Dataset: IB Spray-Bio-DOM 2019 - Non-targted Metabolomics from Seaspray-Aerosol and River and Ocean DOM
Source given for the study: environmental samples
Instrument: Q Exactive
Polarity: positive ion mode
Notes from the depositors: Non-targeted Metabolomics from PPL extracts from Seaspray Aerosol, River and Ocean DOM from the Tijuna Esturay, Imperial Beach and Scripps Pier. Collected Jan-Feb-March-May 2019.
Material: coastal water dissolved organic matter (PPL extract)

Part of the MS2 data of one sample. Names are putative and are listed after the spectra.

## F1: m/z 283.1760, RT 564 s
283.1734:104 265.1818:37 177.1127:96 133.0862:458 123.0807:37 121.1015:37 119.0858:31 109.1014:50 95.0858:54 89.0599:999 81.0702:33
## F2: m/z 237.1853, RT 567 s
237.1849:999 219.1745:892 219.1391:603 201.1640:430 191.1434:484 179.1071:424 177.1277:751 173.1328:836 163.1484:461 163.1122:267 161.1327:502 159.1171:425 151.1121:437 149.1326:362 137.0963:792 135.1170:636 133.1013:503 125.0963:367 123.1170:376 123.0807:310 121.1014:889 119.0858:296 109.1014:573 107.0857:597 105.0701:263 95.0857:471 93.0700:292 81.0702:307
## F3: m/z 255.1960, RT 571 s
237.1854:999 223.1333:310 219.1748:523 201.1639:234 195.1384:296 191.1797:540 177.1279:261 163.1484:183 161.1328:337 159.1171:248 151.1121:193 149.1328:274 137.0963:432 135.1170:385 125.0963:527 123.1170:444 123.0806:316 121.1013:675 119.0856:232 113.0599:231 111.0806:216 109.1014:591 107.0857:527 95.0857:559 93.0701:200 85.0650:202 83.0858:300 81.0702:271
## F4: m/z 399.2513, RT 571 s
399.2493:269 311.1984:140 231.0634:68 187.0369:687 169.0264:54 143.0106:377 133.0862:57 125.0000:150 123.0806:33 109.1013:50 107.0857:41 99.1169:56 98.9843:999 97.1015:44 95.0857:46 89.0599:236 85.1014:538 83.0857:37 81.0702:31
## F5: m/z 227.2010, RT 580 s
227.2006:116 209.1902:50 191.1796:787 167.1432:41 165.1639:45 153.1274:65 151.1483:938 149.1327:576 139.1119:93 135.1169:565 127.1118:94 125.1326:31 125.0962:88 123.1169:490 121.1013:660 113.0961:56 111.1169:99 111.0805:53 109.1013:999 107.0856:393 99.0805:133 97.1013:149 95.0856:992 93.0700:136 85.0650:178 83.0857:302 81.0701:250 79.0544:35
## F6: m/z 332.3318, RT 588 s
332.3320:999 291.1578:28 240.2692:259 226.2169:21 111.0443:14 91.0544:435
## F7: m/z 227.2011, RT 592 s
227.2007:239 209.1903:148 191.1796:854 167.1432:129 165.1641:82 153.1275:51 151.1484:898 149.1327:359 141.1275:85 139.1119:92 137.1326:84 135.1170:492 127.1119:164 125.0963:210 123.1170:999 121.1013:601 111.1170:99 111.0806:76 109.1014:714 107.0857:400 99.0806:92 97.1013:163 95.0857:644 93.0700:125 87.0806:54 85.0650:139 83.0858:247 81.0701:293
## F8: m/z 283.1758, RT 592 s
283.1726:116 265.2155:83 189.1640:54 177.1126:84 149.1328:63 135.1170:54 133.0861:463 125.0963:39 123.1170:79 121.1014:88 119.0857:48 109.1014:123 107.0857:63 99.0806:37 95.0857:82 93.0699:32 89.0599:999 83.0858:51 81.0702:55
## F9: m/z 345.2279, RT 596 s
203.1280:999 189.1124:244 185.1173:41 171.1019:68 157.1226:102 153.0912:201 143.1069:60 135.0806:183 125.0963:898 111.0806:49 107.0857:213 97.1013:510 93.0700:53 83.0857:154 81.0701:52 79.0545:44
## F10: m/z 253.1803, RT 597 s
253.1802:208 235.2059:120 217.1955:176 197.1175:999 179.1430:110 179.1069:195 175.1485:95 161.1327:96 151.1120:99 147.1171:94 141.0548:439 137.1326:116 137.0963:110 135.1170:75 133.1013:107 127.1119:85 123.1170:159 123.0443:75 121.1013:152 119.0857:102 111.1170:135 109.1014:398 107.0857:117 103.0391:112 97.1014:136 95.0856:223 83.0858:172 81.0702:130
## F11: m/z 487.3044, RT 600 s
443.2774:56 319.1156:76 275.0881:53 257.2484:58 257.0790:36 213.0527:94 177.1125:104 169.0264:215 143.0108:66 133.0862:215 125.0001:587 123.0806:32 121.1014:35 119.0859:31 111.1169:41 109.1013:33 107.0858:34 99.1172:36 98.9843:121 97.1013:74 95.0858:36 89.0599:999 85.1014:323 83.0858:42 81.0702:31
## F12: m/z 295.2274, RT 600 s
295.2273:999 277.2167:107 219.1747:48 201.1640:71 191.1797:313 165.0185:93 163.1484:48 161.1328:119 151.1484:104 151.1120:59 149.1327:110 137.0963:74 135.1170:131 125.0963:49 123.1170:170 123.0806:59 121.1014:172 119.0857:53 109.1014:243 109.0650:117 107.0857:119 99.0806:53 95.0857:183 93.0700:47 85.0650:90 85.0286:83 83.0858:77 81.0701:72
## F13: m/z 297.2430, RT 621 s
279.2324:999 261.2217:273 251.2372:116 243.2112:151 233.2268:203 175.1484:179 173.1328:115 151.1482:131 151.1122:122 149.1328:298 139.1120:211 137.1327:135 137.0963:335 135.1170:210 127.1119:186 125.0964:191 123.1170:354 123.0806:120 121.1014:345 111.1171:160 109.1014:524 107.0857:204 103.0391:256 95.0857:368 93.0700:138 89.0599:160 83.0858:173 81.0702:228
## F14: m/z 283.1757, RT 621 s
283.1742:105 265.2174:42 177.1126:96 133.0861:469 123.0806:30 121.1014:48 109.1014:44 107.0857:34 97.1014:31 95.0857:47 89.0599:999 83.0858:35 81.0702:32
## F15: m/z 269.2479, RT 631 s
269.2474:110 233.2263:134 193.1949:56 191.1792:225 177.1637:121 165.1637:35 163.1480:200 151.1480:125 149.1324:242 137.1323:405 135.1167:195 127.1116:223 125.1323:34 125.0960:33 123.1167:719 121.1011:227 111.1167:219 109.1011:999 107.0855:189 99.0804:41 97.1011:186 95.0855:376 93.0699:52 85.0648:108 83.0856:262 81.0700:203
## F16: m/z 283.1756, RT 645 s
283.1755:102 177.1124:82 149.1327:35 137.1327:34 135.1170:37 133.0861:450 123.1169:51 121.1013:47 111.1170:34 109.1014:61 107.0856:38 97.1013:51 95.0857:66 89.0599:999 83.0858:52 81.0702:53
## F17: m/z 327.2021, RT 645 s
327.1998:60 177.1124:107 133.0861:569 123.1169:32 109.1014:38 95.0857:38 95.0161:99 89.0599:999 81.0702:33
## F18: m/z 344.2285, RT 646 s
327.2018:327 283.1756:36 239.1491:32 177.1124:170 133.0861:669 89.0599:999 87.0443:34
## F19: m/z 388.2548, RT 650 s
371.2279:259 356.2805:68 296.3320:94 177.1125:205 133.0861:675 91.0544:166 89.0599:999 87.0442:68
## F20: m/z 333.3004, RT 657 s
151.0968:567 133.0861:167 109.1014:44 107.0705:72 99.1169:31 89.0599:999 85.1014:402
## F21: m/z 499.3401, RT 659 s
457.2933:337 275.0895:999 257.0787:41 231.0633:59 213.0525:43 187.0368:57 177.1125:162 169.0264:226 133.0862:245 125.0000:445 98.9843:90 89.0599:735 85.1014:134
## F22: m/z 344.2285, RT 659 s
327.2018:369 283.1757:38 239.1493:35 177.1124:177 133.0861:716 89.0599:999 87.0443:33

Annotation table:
F1 (283.1760): Level 3: C12H26O7 | [M+H]+ | Hexaethylene glycol or isomer | O(CCOCCO)CCOCCOCCOCCO. Compound class: Organic oxygen compounds / Organooxygen compounds.
Fragment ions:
- 89.0599: C4H9O2+
- 283.1734: precursor
F2 (237.1853): Composition C15H25O2+; not identified further. Likely class: Prenol lipids.
Fragment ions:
- 81.0702: C6H9+
- 93.0700: C7H9+
- 95.0857: C7H11+
- 105.0701: C8H9+
- 107.0857: C8H11+
- 109.1014: C8H13+
- 119.0858: C9H11+
- 121.1014: C9H13+
- 123.0807: C8H11O+
- 123.1170: C9H15+
- 125.0963: C8H13O+
- 135.1170: C10H15+
- 137.0963: C9H13O+
- 149.1326: C11H17+
- 151.1121: C10H15O+
- 159.1171: C12H15+
- 161.1327: C12H17+
- 163.1122: C11H15O+
- 163.1484: C12H19+
- 173.1328: C13H17+
- 177.1277: C12H17O+
- 179.1071: C11H15O2+
- 191.1434: C13H19O+
- 201.1640: C15H21+
- 219.1745: C15H23O+
- 237.1849: precursor
F3 (255.1960): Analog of ilicic acid (C=C(C(=O)O)C1CCC2(C)CCCC(C)(O)C2C1); mass difference +2.0157, +H2. Ion C15H27O3+, neutral C15H26O3. Treat the relationship as a lead only.
Fragment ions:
- 81.0702: C6H9+
- 83.0858: C6H11+
- 85.0650: C5H9O+
- 93.0701: C7H9+
- 95.0857: C7H11+
- 107.0857: C8H11+
- 109.1014: C8H13+
- 111.0806: C7H11O+
- 119.0856: C9H11+
- 121.1013: C9H13+
- 123.0806: C8H11O+
- 123.1170: C9H15+
- 125.0963: C8H13O+
- 135.1170: C10H15+
- 137.0963: C9H13O+
- 149.1328: C11H17+
- 159.1171: C12H15+
- 161.1328: C12H17+
- 177.1279: C12H17O+
- 191.1797: C14H23+
- 195.1384: C12H19O2+
- 201.1639: C15H21+
- 219.1748: C15H23O+
- 237.1854: C15H25O2+
F4 (399.2513): Ion C18H40O7P+, likely [M+H]+ of C18H39O7P; structure open. Likely class: Organic phosphoric acids and derivatives.
Fragment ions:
- 85.1014: C6H13+
- 89.0599: C4H9O2+
- 95.0857: C7H11+
- 97.1015: C7H13+
- 98.9843: H4O4P+
- 99.1169: C7H15+
- 107.0857: C8H11+
- 109.1013: C8H13+
- 125.0000: C2H6O4P+
- 143.0106: C2H8O5P+
- 169.0264: C4H10O5P+
- 187.0369: C4H12O6P+
- 231.0634: C6H16O7P+
- 311.1984: C14H32O5P+
- 399.2493: precursor
Structure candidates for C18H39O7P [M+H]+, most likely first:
- CCCCCCCCCCCCOCCOP(=O)(O)OCCOCCO (in silico), p=12%
- other, p=88%
F5 (227.2010): Composition C14H27O2+; not identified further.
Fragment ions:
- 81.0701: C6H9+
- 83.0857: C6H11+
- 85.0650: C5H9O+
- 93.0700: C7H9+
- 95.0856: C7H11+
- 97.1013: C7H13+
- 99.0805: C6H11O+
- 107.0856: C8H11+
- 109.1013: C8H13+
- 111.0805: C7H11O+
- 111.1169: C8H15+
- 113.0961: C7H13O+
- 121.1013: C9H13+
- 123.1169: C9H15+
- 125.0962: C8H13O+
- 127.1118: C8H15O+
- 139.1119: C9H15O+
- 149.1327: C11H17+
- 151.1483: C11H19+
- 153.1274: C10H17O+
- 165.1639: C12H21+
- 167.1432: C11H19O+
- 191.1796: C14H23+
- 209.1902: C14H25O+
- 227.2006: precursor
F6 (332.3318): [M]+ of C23H42N: Benzyl-dimethyl-tetradecylammonium, CCCCCCCCCCCCCC[N+](C)(C)Cc1ccccc1, or an isomer much like it. Likely class: Benzene and substituted derivatives.
Fragment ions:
- 91.0544: C7H7+
- 240.2692: C16H34N+
- 332.3320: precursor
Structure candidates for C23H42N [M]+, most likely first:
- Benzyl-dimethyl-tetradecylammonium, CCCCCCCCCCCCCC[N+](C)(C)Cc1ccccc1, p=94%
- other, p=6%
F7 (227.2011): Composition C14H27O2+; not identified further.
Fragment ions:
- 81.0701: C6H9+
- 83.0858: C6H11+
- 85.0650: C5H9O+
- 87.0806: C5H11O+
- 93.0700: C7H9+
- 95.0857: C7H11+
- 97.1013: C7H13+
- 99.0806: C6H11O+
- 107.0857: C8H11+
- 109.1014: C8H13+
- 111.0806: C7H11O+
- 111.1170: C8H15+
- 121.1013: C9H13+
- 123.1170: C9H15+
- 125.0963: C8H13O+
- 127.1119: C8H15O+
- 137.1326: C10H17+
- 139.1119: C9H15O+
- 141.1275: C9H17O+
- 149.1327: C11H17+
- 151.1484: C11H19+
- 153.1275: C10H17O+
- 165.1641: C12H21+
- 167.1432: C11H19O+
- 191.1796: C14H23+
- 209.1903: C14H25O+
- 227.2007: precursor
F8 (283.1758): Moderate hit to Hexaethylene glycol, OCCOCCOCCOCCOCCOCCO; C12H26O7 as [M+H]+. The formula is firmer than the structure. Belongs to Organic oxygen compounds / Organooxygen compounds.
Fragment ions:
- 89.0599: C4H9O2+
- 283.1726: precursor
F9 (345.2279): Ion C18H33O6+, likely [M+H]+ of C18H32O6; structure open.
Fragment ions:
- 79.0545: C6H7+
- 81.0701: C6H9+
- 83.0857: C6H11+
- 93.0700: C7H9+
- 97.1013: C7H13+
- 107.0857: C8H11+
- 111.0806: C7H11O+
- 125.0963: C8H13O+
- 135.0806: C9H11O+
- 143.1069: C8H15O2+
- 153.0912: C9H13O2+
- 157.1226: C9H17O2+
- 171.1019: C9H15O3+
- 185.1173: C10H17O3+
- 189.1124: C9H17O4+
- 203.1280: C10H19O4+
F10 (253.1803): Ion C15H25O3+, likely [M+H]+ of C15H24O3; structure open.
Fragment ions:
- 81.0702: C6H9+
- 83.0858: C6H11+
- 95.0856: C7H11+
- 97.1014: C7H13+
- 103.0391: C4H7O3+
- 107.0857: C8H11+
- 109.1014: C8H13+
- 111.1170: C8H15+
- 119.0857: C9H11+
- 121.1013: C9H13+
- 123.0443: C7H7O2+
- 123.1170: C9H15+
- 127.1119: C8H15O+
- 135.1170: C10H15+
- 137.0963: C9H13O+
- 137.1326: C10H17+
- 141.0548: C7H9O3+
- 147.1171: C11H15+
- 151.1120: C10H15O+
- 161.1327: C12H17+
- 175.1485: C13H19+
- 179.1069: C11H15O2+
- 179.1430: C12H19O+
- 197.1175: C11H17O3+
- 253.1802: precursor
F11 (487.3044): Ion C22H48O9P+, likely [M+H]+ of C22H47O9P; structure open. Likely class: Organic phosphoric acids and derivatives.
Fragment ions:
- 83.0858: C6H11+
- 85.1014: C6H13+
- 89.0599: C4H9O2+
- 97.1013: C7H13+
- 98.9843: H4O4P+
- 111.1169: C8H15+
- 125.0001: C2H6O4P+
- 143.0108: C2H8O5P+
- 169.0264: C4H10O5P+
- 213.0527: C6H14O6P+
- 257.2484: C16H33O2+
- 319.1156: C10H24O9P+
- 443.2774: C20H44O8P+
Structure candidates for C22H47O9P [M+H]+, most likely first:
- CCCCCCCCCCCCOCCOCCOCCOCCOCCOP(=O)(O)O, p=29%
- other, p=71%
F12 (295.2274): Composition C18H31O3+; not identified further.
Fragment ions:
- 81.0701: C6H9+
- 83.0858: C6H11+
- 85.0286: C4H5O2+
- 85.0650: C5H9O+
- 93.0700: C7H9+
- 95.0857: C7H11+
- 99.0806: C6H11O+
- 107.0857: C8H11+
- 109.0650: C7H9O+
- 109.1014: C8H13+
- 119.0857: C9H11+
- 121.1014: C9H13+
- 123.0806: C8H11O+
- 123.1170: C9H15+
- 125.0963: C8H13O+
- 135.1170: C10H15+
- 137.0963: C9H13O+
- 149.1327: C11H17+
- 151.1120: C10H15O+
- 151.1484: C11H19+
- 161.1328: C12H17+
- 163.1484: C12H19+
- 191.1797: C14H23+
- 201.1640: C15H21+
- 219.1747: C15H23O+
- 277.2167: C18H29O2+
- 295.2273: precursor
F13 (297.2430): Ion C18H33O3+, likely [M+H]+ of C18H32O3; structure open.
Fragment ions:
- 81.0702: C6H9+
- 83.0858: C6H11+
- 93.0700: C7H9+
- 95.0857: C7H11+
- 103.0391: C4H7O3+
- 107.0857: C8H11+
- 109.1014: C8H13+
- 111.1171: C8H15+
- 121.1014: C9H13+
- 123.0806: C8H11O+
- 123.1170: C9H15+
- 125.0964: C8H13O+
- 127.1119: C8H15O+
- 135.1170: C10H15+
- 137.0963: C9H13O+
- 137.1327: C10H17+
- 139.1120: C9H15O+
- 149.1328: C11H17+
- 151.1122: C10H15O+
- 151.1482: C11H19+
- 233.2268: C17H29+
- 243.2112: C18H27+
- 251.2372: C17H31O+
- 261.2217: C18H29O+
- 279.2324: C18H31O2+
F14 (283.1757): Formula C12H26O7, ion [M+H]+. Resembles Hexaethylene glycol (OCCOCCOCCOCCOCCOCCO) but not peak for peak; possibly an isomer. Belongs to Organic oxygen compounds / Organooxygen compounds.
Fragment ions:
- 89.0599: C4H9O2+
- 283.1742: precursor
F15 (269.2479): Ion C17H33O2+, likely [M+H]+ of C17H32O2; structure open.
Fragment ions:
- 81.0700: C6H9+
- 83.0856: C6H11+
- 85.0648: C5H9O+
- 93.0699: C7H9+
- 95.0855: C7H11+
- 97.1011: C7H13+
- 99.0804: C6H11O+
- 107.0855: C8H11+
- 109.1011: C8H13+
- 111.1167: C8H15+
- 121.1011: C9H13+
- 123.1167: C9H15+
- 127.1116: C8H15O+
- 135.1167: C10H15+
- 137.1323: C10H17+
- 151.1480: C11H19+
- 191.1792: C14H23+
- 193.1949: C14H25+
- 233.2263: C17H29+
- 269.2474: precursor
F16 (283.1756): Tentative: Hexaethylene glycol (C12H26O7, [M+H]+), OCCOCCOCCOCCOCCOCCO, or a close isomer. Belongs to Organic oxygen compounds / Organooxygen compounds.
Fragment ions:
- 89.0599: C4H9O2+
- 283.1755: precursor
F17 (327.2021): [M+H]+ of C14H30O8: heptaethylene glycol, OCCOCCOCCOCCOCCOCCOCCO. Likely class: Organooxygen compounds.
Fragment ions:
- 89.0599: C4H9O2+ from *CCOCCO
- 327.1998: precursor
Structure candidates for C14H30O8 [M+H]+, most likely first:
- heptaethylene glycol, OCCOCCOCCOCCOCCOCCOCCO, p=94%
- other, p=6%
F18 (344.2285): [M+NH4]+ of C14H30O8: heptaethylene glycol, OCCOCCOCCOCCOCCOCCOCCO, or an isomer much like it. Likely class: Organooxygen compounds.
Fragment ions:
- 89.0599: C4H9O2+
- 327.2018: C14H31O8+
Structure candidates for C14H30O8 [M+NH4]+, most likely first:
- heptaethylene glycol, OCCOCCOCCOCCOCCOCCOCCO, p=48%
- other, p=52%
F19 (388.2548): [M+NH4]+ of C16H34O9: Octaethylene glycol, OCCOCCOCCOCCOCCOCCOCCOCCO, or an isomer much like it. Likely class: Organooxygen compounds.
Fragment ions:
- 87.0442: C4H7O2+
- 89.0599: C4H9O2+
- 91.0544: C7H7+
- 371.2279: C16H35O9+
Structure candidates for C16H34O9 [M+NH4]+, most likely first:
- Octaethylene glycol, OCCOCCOCCOCCOCCOCCOCCOCCO, p=44%
- other, p=56%
F20 (333.3004): Composition C19H41O4+; not identified further. Likely class: Organooxygen compounds.
Fragment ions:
- 85.1014: C6H13+
- 107.0705: C4H11O3+
- 109.1014: C8H13+
- 151.0968: C6H15O4+
F21 (499.3401): Ion C24H52O8P+, likely [M+H]+ of C24H51O8P; structure open. Likely class: Organic phosphoric acids and derivatives.
Fragment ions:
- 85.1014: C6H13+
- 89.0599: C4H9O2+
- 98.9843: H4O4P+
- 125.0000: C2H6O4P+
- 169.0264: C4H10O5P+
- 187.0368: C4H12O6P+
- 213.0525: C6H14O6P+
- 231.0633: C6H16O7P+
- 257.0787: C8H18O7P+
- 275.0895: C8H20O8P+
- 457.2933: C21H46O8P+
Structure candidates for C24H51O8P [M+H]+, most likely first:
- CCCCCCCCCCCCCCCCOCCOCCOCCOCCOP(=O)(O)O, p=23%
- other, p=77%
F22 (344.2285): [M+NH4]+ of C14H30O8: heptaethylene glycol, OCCOCCOCCOCCOCCOCCOCCO, or an isomer much like it. Likely class: Organooxygen compounds.
Fragment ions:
- 89.0599: C4H9O2+
- 327.2018: C14H31O8+
Structure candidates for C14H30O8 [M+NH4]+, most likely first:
- heptaethylene glycol, OCCOCCOCCOCCOCCOCCOCCO, p=48%
- other, p=52%
